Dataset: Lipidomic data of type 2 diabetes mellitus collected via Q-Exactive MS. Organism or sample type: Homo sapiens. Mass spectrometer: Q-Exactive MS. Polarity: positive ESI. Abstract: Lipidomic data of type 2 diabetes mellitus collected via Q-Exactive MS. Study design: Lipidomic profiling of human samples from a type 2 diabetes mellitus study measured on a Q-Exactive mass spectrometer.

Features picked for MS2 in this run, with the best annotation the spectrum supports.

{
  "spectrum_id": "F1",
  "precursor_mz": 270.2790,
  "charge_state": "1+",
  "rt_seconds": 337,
  "peaks": [[270.2788, 999, "precursor"], [76.0764, 402, "C3H10NO+"], [95.0861, 181, "C7H11+"], [109.1014, 135, "C8H13+"], [228.1955, 132], [175.1472, 123], [81.0704, 96, "C6H9+"], [74.0607, 91, "C3H8NO+"], [193.1591, 89], [83.0860, 81, "C6H11+"], [67.0550, 81, "C5H7+"], [69.0705, 80, "C5H9+"], [226.2526, 72], [57.0706, 61, "C4H9+"], [97.1016, 56, "C7H13+"], [135.0023, 51], [71.0863, 29, "C5H11+"], [58.0658, 26, "C3H8N+"], [55.0549, 25, "C4H7+"], [211.1687, 24], [119.0855, 22], [133.1013, 21], [93.0701, 20, "C7H9+"], [85.1019, 20, "C6H13+"], [111.1166, 19, "C8H15+"], [137.0962, 16], [239.9798, 14]]
}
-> Composition C17H36NO+; not identified further. Estimated probability 0.94.

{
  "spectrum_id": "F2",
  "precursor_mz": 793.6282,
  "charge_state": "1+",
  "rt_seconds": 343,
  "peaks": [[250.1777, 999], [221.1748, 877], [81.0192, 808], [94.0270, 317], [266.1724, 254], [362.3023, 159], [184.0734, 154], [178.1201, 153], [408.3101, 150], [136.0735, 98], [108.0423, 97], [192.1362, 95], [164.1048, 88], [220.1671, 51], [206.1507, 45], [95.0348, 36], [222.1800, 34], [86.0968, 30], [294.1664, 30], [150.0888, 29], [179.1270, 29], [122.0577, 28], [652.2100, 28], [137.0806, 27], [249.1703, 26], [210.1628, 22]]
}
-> Unassigned.

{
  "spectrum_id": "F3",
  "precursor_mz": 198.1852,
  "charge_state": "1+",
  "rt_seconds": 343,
  "peaks": [[98.0969, 999, "C6H12N+"], [198.1850, 746, "precursor"], [163.1478, 555, "C12H19+"], [83.0862, 543, "C6H11+"], [116.9678, 469], [74.0972, 467, "C4H12N+"], [97.1016, 337, "C7H13+"], [69.0705, 331, "C5H9+"], [181.1586, 329, "C12H21O+"], [100.0762, 328, "C5H10NO+"], [81.0707, 256, "C6H9+"], [137.0459, 250], [117.9717, 249], [156.1379, 239, "C9H18NO+"], [137.1071, 172], [58.0659, 152, "C3H8N+"], [175.9851, 143], [121.1012, 143, "C9H13+"], [180.1497, 143], [55.0550, 140, "C4H7+"], [125.0963, 139, "C8H13O+"], [114.0915, 130, "C6H12NO+"], [97.0652, 114, "C6H9O+"], [155.1167, 110], [107.0858, 80, "C8H11+"], [111.0806, 79, "C7H11O+"], [95.0859, 77, "C7H11+"], [57.0707, 74, "C4H9+"], [71.0861, 72, "C5H11+"], [93.0703, 71, "C7H9+"], [72.0450, 69, "C3H6NO+"], [67.0549, 65, "C5H7+"], [86.0606, 61, "C4H8NO+"], [128.1072, 60, "C7H14NO+"], [123.1166, 56, "C9H15+"], [109.1017, 55, "C8H13+"]]
}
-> Composition C12H24NO+; not identified further. Estimated probability 1.00.

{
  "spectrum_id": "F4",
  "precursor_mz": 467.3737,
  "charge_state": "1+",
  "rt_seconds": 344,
  "peaks": [[95.0862, 999, "C7H11+"], [431.3528, 940, "C28H47O3+"], [81.0705, 788, "C6H9+"], [294.3150, 702], [67.0549, 692, "C5H7+"], [413.3398, 668], [449.3631, 619, "C28H49O4+"], [69.0706, 617, "C5H9+"], [109.1015, 584, "C8H13+"], [83.0861, 584, "C6H11+"], [107.0859, 498, "C8H11+"], [93.0703, 454, "C7H9+"], [57.0708, 426, "C4H9+"], [295.3205, 409], [389.3416, 402, "C26H45O2+"], [97.1016, 400, "C7H13+"], [403.3581, 329, "C27H47O2+"], [135.1172, 316, "C10H15+"], [312.3258, 303], [71.0862, 297, "C5H11+"], [121.1013, 295, "C9H13+"], [55.0550, 294, "C4H7+"], [125.0963, 262, "C8H13O+"], [149.1326, 258, "C11H17+"], [79.0547, 256, "C6H7+"], [89.0602, 240], [467.3719, 228, "precursor"], [175.1483, 226, "C13H19+"], [133.1009, 225, "C10H13+"], [313.3282, 218], [105.0702, 216, "C8H9+"], [92.0230, 213], [123.1169, 206, "C9H15+"], [119.0857, 140, "C9H11+"], [161.1318, 138], [59.0612, 137]]
}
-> The ion is best explained as C28H51O5+.

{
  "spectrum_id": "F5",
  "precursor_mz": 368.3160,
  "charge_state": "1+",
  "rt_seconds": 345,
  "peaks": [[84.0814, 999, "C5H10N+"], [130.0864, 951, "C6H12NO2+"], [368.3172, 436, "precursor"], [323.3308, 155], [71.0863, 117, "C5H11+"], [95.0861, 102, "C7H11+"], [57.0708, 90, "C4H9+"], [104.0710, 81], [85.1017, 67, "C6H13+"], [81.0704, 64, "C6H9+"], [109.1015, 60, "C8H13+"], [69.0706, 54, "C5H9+"], [200.2373, 53], [67.0550, 47, "C5H7+"], [309.2793, 46], [83.0862, 40, "C6H11+"], [195.0365, 39], [156.1378, 35], [123.1171, 19, "C9H15+"], [59.0613, 19], [97.1014, 19, "C7H13+"], [322.3100, 18], [174.1487, 17], [85.0848, 16], [131.0899, 15], [350.3053, 14], [116.9681, 11], [228.1941, 11], [55.0551, 11, "C4H7+"], [208.0412, 10]]
}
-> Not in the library, but it fragments like Leu-C16:0 (CCCCCCCCCCCCCCCC(=O)NC(CC(C)C)C(=O)O) offset by -2.0157 = -H2. Ion C22H42NO3+, neutral C22H41NO3. The scaffold is a hypothesis.
